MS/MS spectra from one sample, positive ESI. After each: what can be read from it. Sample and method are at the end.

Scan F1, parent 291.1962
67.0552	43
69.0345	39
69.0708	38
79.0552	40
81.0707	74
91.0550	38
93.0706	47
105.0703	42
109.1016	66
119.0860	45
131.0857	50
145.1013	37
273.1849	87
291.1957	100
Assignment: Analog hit: FA 18:2;O3 | [M+H-2H2O]+ | delta -2.0157 | -H2. Ion formula C18H27O3+. Treat the relationship as a lead only. Eluted at 3.5 min.
Peaks: 67.0552 C5H7+; 69.0708 C5H9+; 79.0552 C6H7+; 81.0707 C6H9+; 91.0550 C7H7+; 93.0706 C7H9+; 105.0703 C8H9+; 109.1016 C8H13+; 119.0860 C9H11+; 131.0857 C10H11+; 145.1013 C11H13+; 273.1849 C18H25O2+ (loss of H2O); 291.1957 C18H27O3+ (precursor)

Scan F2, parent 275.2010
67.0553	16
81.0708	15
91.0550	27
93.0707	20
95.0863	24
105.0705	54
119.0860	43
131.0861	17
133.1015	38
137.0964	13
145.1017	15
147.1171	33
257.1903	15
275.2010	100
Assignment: Composition C18H27O2+; not identified further. Class: Fatty Acyls. Estimated probability 1.00. Eluted at 3.5 min.
Peaks: 67.0553 C5H7+; 81.0708 C6H9+; 91.0550 C7H7+; 93.0707 C7H9+; 95.0863 C7H11+; 105.0705 C8H9+; 119.0860 C9H11+; 131.0861 C10H11+; 137.0964 C9H13O+; 145.1017 C11H13+; 147.1171 C11H15+; 257.1903 C18H25O+ (loss of H2O); 275.2010 C18H27O2+ (precursor)

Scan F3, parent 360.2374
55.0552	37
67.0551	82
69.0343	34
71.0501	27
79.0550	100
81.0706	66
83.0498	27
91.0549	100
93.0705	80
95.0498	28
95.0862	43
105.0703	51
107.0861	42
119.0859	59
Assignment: C18H34NO6+; most likely C18H30O6 as [M+NH4]+. No structure assigned. Estimated probability 0.98. Eluted at 3.4 min.
Peaks: 55.0552 C4H7+; 67.0551 C5H7+; 69.0343 C4H5O+; 71.0501 C4H7O+; 79.0550 C6H7+; 81.0706 C6H9+; 83.0498 C5H7O+; 91.0549 C7H7+; 93.0705 C7H9+; 95.0498 C6H7O+; 95.0862 C7H11+; 105.0703 C8H9+; 107.0861 C8H11+; 119.0859 C9H11+

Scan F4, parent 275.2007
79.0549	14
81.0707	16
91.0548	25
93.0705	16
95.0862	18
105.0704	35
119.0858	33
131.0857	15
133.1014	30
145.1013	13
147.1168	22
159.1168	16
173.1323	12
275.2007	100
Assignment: Composition C18H27O2+; not identified further. Class: Fatty Acyls. Estimated probability 1.00. Eluted at 3.5 min.
Peaks: 79.0549 C6H7+; 81.0707 C6H9+; 91.0548 C7H7+; 93.0705 C7H9+; 95.0862 C7H11+; 105.0704 C8H9+; 119.0858 C9H11+; 131.0857 C10H11+; 145.1013 C11H13+; 147.1168 C11H15+; 159.1168 C12H15+; 173.1323 C13H17+; 275.2007 C18H27O2+ (precursor)

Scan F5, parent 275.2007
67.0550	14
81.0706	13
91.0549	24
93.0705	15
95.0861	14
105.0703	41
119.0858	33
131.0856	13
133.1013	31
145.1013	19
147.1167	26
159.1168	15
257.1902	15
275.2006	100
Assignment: Composition C18H27O2+; not identified further. Class: Fatty Acyls. Estimated probability 1.00. Eluted at 3.6 min.
Peaks: 67.0550 C5H7+; 81.0706 C6H9+; 91.0549 C7H7+; 93.0705 C7H9+; 95.0861 C7H11+; 105.0703 C8H9+; 119.0858 C9H11+; 131.0856 C10H11+; 145.1013 C11H13+; 147.1167 C11H15+; 159.1168 C12H15+; 257.1902 C18H25O+ (loss of H2O); 275.2006 C18H27O2+ (precursor)

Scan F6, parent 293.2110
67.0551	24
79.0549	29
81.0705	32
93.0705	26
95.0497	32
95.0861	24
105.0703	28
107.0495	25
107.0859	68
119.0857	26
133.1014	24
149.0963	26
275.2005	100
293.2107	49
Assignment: Composition C18H29O3+; not identified further. Estimated probability 1.00. Eluted at 3.6 min.
Peaks: 67.0551 C5H7+; 79.0549 C6H7+; 81.0705 C6H9+; 93.0705 C7H9+; 95.0497 C6H7O+; 95.0861 C7H11+; 105.0703 C8H9+; 107.0495 C7H7O+; 107.0859 C8H11+; 119.0857 C9H11+; 149.0963 C10H13O+; 275.2005 C18H27O2+ (loss of H2O); 293.2107 C18H29O3+ (precursor)

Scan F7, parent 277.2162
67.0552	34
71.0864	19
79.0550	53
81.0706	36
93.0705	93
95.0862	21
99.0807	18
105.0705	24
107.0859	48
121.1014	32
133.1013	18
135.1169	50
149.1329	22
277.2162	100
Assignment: Composition C18H29O2+; not identified further. Estimated probability 1.00. Eluted at 3.6 min.
Peaks: 67.0552 C5H7+; 71.0864 C5H11+; 79.0550 C6H7+; 81.0706 C6H9+; 93.0705 C7H9+; 95.0862 C7H11+; 99.0807 C6H11O+; 105.0705 C8H9+; 107.0859 C8H11+; 121.1014 C9H13+; 135.1169 C10H15+; 149.1329 C11H17+; 277.2162 C18H29O2+ (precursor)

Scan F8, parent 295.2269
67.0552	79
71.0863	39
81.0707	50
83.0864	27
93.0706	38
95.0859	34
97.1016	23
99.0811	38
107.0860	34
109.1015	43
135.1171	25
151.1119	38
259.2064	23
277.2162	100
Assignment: Composition C18H31O3+; not identified further. Estimated probability 1.00. Eluted at 3.4 min.
Peaks: 67.0552 C5H7+; 71.0863 C5H11+; 81.0707 C6H9+; 83.0864 C6H11+; 93.0706 C7H9+; 95.0859 C7H11+; 97.1016 C7H13+; 99.0811 C6H11O+; 107.0860 C8H11+; 109.1015 C8H13+; 135.1171 C10H15+; 151.1119 C10H15O+; 259.2064 C18H27O+ (loss of 2 H2O); 277.2162 C18H29O2+ (loss of H2O)

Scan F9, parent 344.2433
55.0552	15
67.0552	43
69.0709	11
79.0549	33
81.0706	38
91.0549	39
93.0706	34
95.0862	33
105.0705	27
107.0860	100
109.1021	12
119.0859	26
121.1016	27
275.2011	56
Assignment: C18H34NO5+; most likely C18H30O5 as [M+NH4]+. No structure assigned. Estimated probability 0.93. Eluted at 3.6 min.
Peaks: 55.0552 C4H7+; 67.0552 C5H7+; 69.0709 C5H9+; 79.0549 C6H7+; 81.0706 C6H9+; 91.0549 C7H7+; 93.0706 C7H9+; 95.0862 C7H11+; 105.0705 C8H9+; 107.0860 C8H11+; 109.1021 C8H13+; 119.0859 C9H11+; 121.1016 C9H13+

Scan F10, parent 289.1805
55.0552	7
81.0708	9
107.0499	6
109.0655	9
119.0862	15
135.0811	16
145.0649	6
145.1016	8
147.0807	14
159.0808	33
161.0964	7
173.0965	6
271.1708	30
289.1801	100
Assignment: Composition C18H25O3+; not identified further. Estimated probability 1.00. Eluted at 3.5 min.
Peaks: 55.0552 C4H7+; 81.0708 C6H9+; 107.0499 C7H7O+; 109.0655 C7H9O+; 119.0862 C9H11+; 135.0811 C9H11O+; 145.0649 C10H9O+; 145.1016 C11H13+; 147.0807 C10H11O+; 159.0808 C11H11O+; 161.0964 C11H13O+; 173.0965 C12H13O+; 271.1708 C18H23O2+ (loss of H2O); 289.1801 C18H25O3+ (precursor)

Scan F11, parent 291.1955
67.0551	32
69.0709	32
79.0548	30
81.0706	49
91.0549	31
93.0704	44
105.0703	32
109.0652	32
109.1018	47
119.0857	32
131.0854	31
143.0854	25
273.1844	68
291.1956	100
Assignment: Composition C18H27O3+; not identified further. Estimated probability 1.00. Eluted at 3.6 min.
Peaks: 67.0551 C5H7+; 69.0709 C5H9+; 79.0548 C6H7+; 81.0706 C6H9+; 91.0549 C7H7+; 93.0704 C7H9+; 105.0703 C8H9+; 109.0652 C7H9O+; 109.1018 C8H13+; 119.0857 C9H11+; 131.0854 C10H11+; 143.0854 C11H11+; 273.1844 C18H25O2+ (loss of H2O); 291.1956 C18H27O3+ (precursor)

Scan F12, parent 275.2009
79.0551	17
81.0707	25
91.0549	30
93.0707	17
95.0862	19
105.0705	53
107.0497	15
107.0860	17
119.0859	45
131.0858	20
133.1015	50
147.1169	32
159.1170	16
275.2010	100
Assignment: Composition C18H27O2+; not identified further. Class: Fatty Acyls. Estimated probability 1.00. Eluted at 3.3 min.
Peaks: 79.0551 C6H7+; 81.0707 C6H9+; 91.0549 C7H7+; 93.0707 C7H9+; 95.0862 C7H11+; 105.0705 C8H9+; 107.0497 C7H7O+; 107.0860 C8H11+; 119.0859 C9H11+; 131.0858 C10H11+; 147.1169 C11H15+; 159.1170 C12H15+; 275.2010 C18H27O2+ (precursor)

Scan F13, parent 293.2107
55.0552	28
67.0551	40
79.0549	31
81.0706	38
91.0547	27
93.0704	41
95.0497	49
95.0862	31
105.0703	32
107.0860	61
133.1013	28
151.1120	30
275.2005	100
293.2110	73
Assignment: Composition C18H29O3+; not identified further. Class: Fatty Acyls. Estimated probability 1.00. Eluted at 3.6 min.
Peaks: 55.0552 C4H7+; 67.0551 C5H7+; 79.0549 C6H7+; 81.0706 C6H9+; 91.0547 C7H7+; 93.0704 C7H9+; 95.0497 C6H7O+; 95.0862 C7H11+; 105.0703 C8H9+; 107.0860 C8H11+; 151.1120 C10H15O+; 275.2005 C18H27O2+ (loss of H2O); 293.2110 C18H29O3+ (precursor)

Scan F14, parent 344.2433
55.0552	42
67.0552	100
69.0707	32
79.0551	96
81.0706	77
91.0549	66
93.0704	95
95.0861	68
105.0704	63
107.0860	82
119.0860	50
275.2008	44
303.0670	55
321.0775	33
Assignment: C18H34NO5+; most likely C18H30O5 as [M+NH4]+. No structure assigned. Estimated probability 0.95. Eluted at 3.5 min.
Peaks: 55.0552 C4H7+; 67.0552 C5H7+; 69.0707 C5H9+; 79.0551 C6H7+; 81.0706 C6H9+; 91.0549 C7H7+; 93.0704 C7H9+; 95.0861 C7H11+; 105.0704 C8H9+; 107.0860 C8H11+; 119.0860 C9H11+

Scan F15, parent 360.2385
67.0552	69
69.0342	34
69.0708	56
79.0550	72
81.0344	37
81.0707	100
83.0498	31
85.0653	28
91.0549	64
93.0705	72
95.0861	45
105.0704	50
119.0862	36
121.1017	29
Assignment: C18H34NO6+; most likely C18H30O6 as [M+NH4]+. No structure assigned. Estimated probability 0.97. Eluted at 3.6 min.
Peaks: 67.0552 C5H7+; 69.0342 C4H5O+; 69.0708 C5H9+; 79.0550 C6H7+; 81.0344 C5H5O+; 81.0707 C6H9+; 83.0498 C5H7O+; 85.0653 C5H9O+; 91.0549 C7H7+; 93.0705 C7H9+; 95.0861 C7H11+; 105.0704 C8H9+; 119.0862 C9H11+; 121.1017 C9H13+

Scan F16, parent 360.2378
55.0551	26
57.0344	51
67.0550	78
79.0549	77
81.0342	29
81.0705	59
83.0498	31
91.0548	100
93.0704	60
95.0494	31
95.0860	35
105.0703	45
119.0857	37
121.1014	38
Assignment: C18H34NO6+; most likely C18H30O6 as [M+NH4]+. No structure assigned. Estimated probability 0.98. Eluted at 3.4 min.
Peaks: 55.0551 C4H7+; 57.0344 C3H5O+; 67.0550 C5H7+; 79.0549 C6H7+; 81.0342 C5H5O+; 81.0705 C6H9+; 83.0498 C5H7O+; 91.0548 C7H7+; 93.0704 C7H9+; 95.0494 C6H7O+; 95.0860 C7H11+; 105.0703 C8H9+; 119.0857 C9H11+; 121.1014 C9H13+

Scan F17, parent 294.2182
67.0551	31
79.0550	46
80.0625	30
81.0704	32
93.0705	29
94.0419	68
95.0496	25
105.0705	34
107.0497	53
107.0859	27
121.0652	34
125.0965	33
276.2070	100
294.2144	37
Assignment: Formula only (level 4): C16H27N3O2, [M+H]+. Eluted at 3.6 min.
Peaks: 67.0551 C5H7+; 79.0550 C6H7+; 81.0704 C6H9+; 93.0705 C7H9+; 94.0419 C6H6O+•; 95.0496 C6H7O+; 105.0705 C8H9+; 107.0497 C7H7O+; 107.0859 C8H11+; 121.0652 C8H9O+; 125.0965 C8H13O+; 276.2070 C16H26N3O+ (loss of H2O)

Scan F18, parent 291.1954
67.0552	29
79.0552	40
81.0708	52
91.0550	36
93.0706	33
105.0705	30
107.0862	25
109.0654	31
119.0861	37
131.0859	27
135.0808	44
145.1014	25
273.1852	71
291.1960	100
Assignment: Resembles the [M+H-H2O]+ spectrum of FA 18:3;O2 (m/z 293.2111); the precursor differs by -H2. That gives C18H27O3+. Treat the relationship as a lead only. Eluted at 3.5 min.
Peaks: 67.0552 C5H7+; 79.0552 C6H7+; 81.0708 C6H9+; 91.0550 C7H7+; 93.0706 C7H9+; 105.0705 C8H9+; 107.0862 C8H11+; 109.0654 C7H9O+; 119.0861 C9H11+; 131.0859 C10H11+; 135.0808 C9H11O+; 145.1014 C11H13+; 273.1852 C18H25O2+ (loss of H2O); 291.1960 C18H27O3+ (precursor)

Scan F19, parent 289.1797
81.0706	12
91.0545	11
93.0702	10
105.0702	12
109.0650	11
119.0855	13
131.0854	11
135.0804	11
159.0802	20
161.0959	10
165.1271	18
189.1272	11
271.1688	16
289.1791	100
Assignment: Composition C18H25O3+; not identified further. Estimated probability 1.00. Eluted at 3.4 min.
Peaks: 81.0706 C6H9+; 91.0545 C7H7+; 93.0702 C7H9+; 105.0702 C8H9+; 109.0650 C7H9O+; 119.0855 C9H11+; 131.0854 C10H11+; 135.0804 C9H11O+; 159.0802 C11H11O+; 161.0959 C11H13O+; 165.1271 C11H17O+; 189.1272 C13H17O+; 271.1688 C18H23O2+ (loss of H2O); 289.1791 C18H25O3+ (precursor)

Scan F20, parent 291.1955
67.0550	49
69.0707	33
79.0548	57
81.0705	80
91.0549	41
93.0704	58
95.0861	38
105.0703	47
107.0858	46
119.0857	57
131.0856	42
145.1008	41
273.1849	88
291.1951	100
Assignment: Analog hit: FA 18:4;O | [M+H-H2O]+ | delta +15.9949 | +O. That gives C18H27O3+. Suggests an extra oxygen (hydroxylated or oxidized form). The formula is firmer than the structure. Eluted at 3.4 min.
Peaks: 67.0550 C5H7+; 69.0707 C5H9+; 79.0548 C6H7+; 81.0705 C6H9+; 91.0549 C7H7+; 93.0704 C7H9+; 95.0861 C7H11+; 105.0703 C8H9+; 107.0858 C8H11+; 119.0857 C9H11+; 131.0856 C10H11+; 145.1008 C11H13+; 273.1849 C18H25O2+ (loss of H2O); 291.1951 C18H27O3+ (precursor)

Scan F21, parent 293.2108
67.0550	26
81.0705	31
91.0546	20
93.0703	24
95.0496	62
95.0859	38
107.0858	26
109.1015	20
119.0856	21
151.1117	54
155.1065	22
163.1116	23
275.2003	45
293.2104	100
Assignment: Composition C18H29O3+; not identified further. Estimated probability 1.00. Eluted at 3.7 min.
Peaks: 67.0550 C5H7+; 81.0705 C6H9+; 91.0546 C7H7+; 93.0703 C7H9+; 95.0496 C6H7O+; 95.0859 C7H11+; 107.0858 C8H11+; 109.1015 C8H13+; 119.0856 C9H11+; 151.1117 C10H15O+; 155.1065 C9H15O2+; 163.1116 C11H15O+; 275.2003 C18H27O2+ (loss of H2O); 293.2104 C18H29O3+ (precursor)

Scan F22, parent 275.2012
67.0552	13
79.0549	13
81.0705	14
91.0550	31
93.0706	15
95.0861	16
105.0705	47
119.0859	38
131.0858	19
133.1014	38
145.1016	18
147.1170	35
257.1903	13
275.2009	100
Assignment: Composition C18H27O2+; not identified further. Class: Fatty Acyls. Estimated probability 1.00. Eluted at 3.5 min.
Peaks: 67.0552 C5H7+; 79.0549 C6H7+; 81.0705 C6H9+; 91.0550 C7H7+; 93.0706 C7H9+; 95.0861 C7H11+; 105.0705 C8H9+; 119.0859 C9H11+; 131.0858 C10H11+; 145.1016 C11H13+; 147.1170 C11H15+; 257.1903 C18H25O+ (loss of H2O); 275.2009 C18H27O2+ (precursor)

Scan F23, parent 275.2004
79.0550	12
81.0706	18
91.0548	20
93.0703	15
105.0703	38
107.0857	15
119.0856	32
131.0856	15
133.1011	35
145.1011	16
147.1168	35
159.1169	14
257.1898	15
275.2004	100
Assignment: Composition C18H27O2+; not identified further. Class: Fatty Acyls. Estimated probability 1.00. Eluted at 3.6 min.
Peaks: 79.0550 C6H7+; 81.0706 C6H9+; 91.0548 C7H7+; 93.0703 C7H9+; 105.0703 C8H9+; 107.0857 C8H11+; 119.0856 C9H11+; 131.0856 C10H11+; 145.1011 C11H13+; 147.1168 C11H15+; 159.1169 C12H15+; 257.1898 C18H25O+ (loss of H2O); 275.2004 C18H27O2+ (precursor)

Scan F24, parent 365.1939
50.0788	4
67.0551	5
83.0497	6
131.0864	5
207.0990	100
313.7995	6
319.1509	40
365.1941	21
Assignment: C18H30NaO6+; most likely C18H30O6 as [M+Na]+. No structure assigned. Estimated probability 0.93. Eluted at 3.4 min.
Peaks: 67.0551 C5H7+; 83.0497 C5H7O+; 131.0864 C10H11+; 207.0990 C10H16NaO3+; 319.1509 C16H24NaO5+ (loss of C2H6O); 365.1941 C18H30NaO6+ (precursor)

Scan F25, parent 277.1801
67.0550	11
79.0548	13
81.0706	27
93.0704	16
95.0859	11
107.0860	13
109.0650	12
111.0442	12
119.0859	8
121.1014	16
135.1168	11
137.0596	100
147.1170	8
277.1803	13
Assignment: Composition C17H25O3+; not identified further. Estimated probability 1.00. Eluted at 3.4 min.
Peaks: 67.0550 C5H7+; 79.0548 C6H7+; 81.0706 C6H9+; 93.0704 C7H9+; 95.0859 C7H11+; 107.0860 C8H11+; 109.0650 C7H9O+; 111.0442 C6H7O2+; 119.0859 C9H11+; 121.1014 C9H13+; 135.1168 C10H15+; 137.0596 C8H9O2+; 147.1170 C11H15+; 277.1803 C17H25O3+ (precursor)

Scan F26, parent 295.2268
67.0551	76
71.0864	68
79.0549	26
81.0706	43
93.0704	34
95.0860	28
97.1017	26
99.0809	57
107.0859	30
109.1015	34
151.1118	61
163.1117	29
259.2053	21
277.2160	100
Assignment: Composition C18H31O3+; not identified further. Estimated probability 1.00. Eluted at 3.6 min.
Peaks: 67.0551 C5H7+; 71.0864 C5H11+; 79.0549 C6H7+; 81.0706 C6H9+; 93.0704 C7H9+; 95.0860 C7H11+; 97.1017 C7H13+; 99.0809 C6H11O+; 107.0859 C8H11+; 109.1015 C8H13+; 151.1118 C10H15O+; 163.1117 C11H15O+; 259.2053 C18H27O+ (loss of 2 H2O); 277.2160 C18H29O2+ (loss of H2O)

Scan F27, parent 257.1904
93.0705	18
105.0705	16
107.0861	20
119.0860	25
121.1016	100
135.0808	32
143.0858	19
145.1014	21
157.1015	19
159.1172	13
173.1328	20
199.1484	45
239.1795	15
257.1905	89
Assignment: Composition C18H25O+; not identified further. Class: Prenol lipids. Estimated probability 1.00. Eluted at 3.5 min.
Peaks: 93.0705 C7H9+; 105.0705 C8H9+; 107.0861 C8H11+; 119.0860 C9H11+; 121.1016 C9H13+; 135.0808 C9H11O+; 143.0858 C11H11+; 145.1014 C11H13+; 157.1015 C12H13+; 159.1172 C12H15+ (loss of C6H10O); 173.1328 C13H17+ (loss of C5H8O); 199.1484 C15H19+ (loss of C3H6O); 239.1795 C18H23+ (loss of H2O); 257.1905 C18H25O+ (precursor)

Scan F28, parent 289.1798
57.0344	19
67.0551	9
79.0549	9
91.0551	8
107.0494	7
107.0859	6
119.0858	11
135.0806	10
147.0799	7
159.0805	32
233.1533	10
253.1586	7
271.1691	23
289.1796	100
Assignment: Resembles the [M+H-H2O]+ spectrum of FA 18:4;O (m/z 275.2006); the precursor differs by +O -H2. Ion formula C18H25O3+. The formula is firmer than the structure. Eluted at 3.5 min.
Peaks: 57.0344 C3H5O+; 67.0551 C5H7+; 79.0549 C6H7+; 91.0551 C7H7+; 107.0494 C7H7O+; 107.0859 C8H11+; 119.0858 C9H11+; 135.0806 C9H11O+; 147.0799 C10H11O+; 159.0805 C11H11O+; 233.1533 C15H21O2+ (loss of C3H4O); 271.1691 C18H23O2+ (loss of H2O); 289.1796 C18H25O3+ (precursor)

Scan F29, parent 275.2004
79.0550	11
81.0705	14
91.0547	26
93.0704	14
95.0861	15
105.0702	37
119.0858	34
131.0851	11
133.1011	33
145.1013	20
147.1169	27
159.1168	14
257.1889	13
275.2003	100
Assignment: C18H28O3, seen as [M+H-H2O]+: FA 18:4;O. Compound class: fatty acid. Eluted at 3.4 min.
Peaks: 79.0550 C6H7+; 81.0705 C6H9+; 91.0547 C7H7+; 93.0704 C7H9+; 95.0861 C7H11+; 105.0702 C8H9+; 119.0858 C9H11+; 131.0851 C10H11+; 145.1013 C11H13+; 147.1169 C11H15+; 159.1168 C12H15+; 275.2003 C18H27O2+ (precursor)

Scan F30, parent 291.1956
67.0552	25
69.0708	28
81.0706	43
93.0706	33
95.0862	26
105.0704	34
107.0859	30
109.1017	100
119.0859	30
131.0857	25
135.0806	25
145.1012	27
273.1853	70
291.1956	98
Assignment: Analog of FA 18:4;O; mass difference -2.0157, -H2. That gives C18H26O3 ([M+H]+). Suggests two fewer hydrogens (one more ring or double bond). Treat the relationship as a lead only. Eluted at 3.5 min.
Peaks: 67.0552 C5H7+; 69.0708 C5H9+; 81.0706 C6H9+; 93.0706 C7H9+; 95.0862 C7H11+; 105.0704 C8H9+; 107.0859 C8H11+; 109.1017 C8H13+; 119.0859 C9H11+; 131.0857 C10H11+; 135.0806 C9H11O+; 145.1012 C11H13+; 273.1853 C18H25O2+ (loss of H2O); 291.1956 C18H27O3+ (precursor)

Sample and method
Source: Plumbago aphylla
Instrument: Q Exactive
This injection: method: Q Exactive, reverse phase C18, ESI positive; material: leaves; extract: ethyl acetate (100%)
Project: sdiv ecometabolomics toydataset
Repository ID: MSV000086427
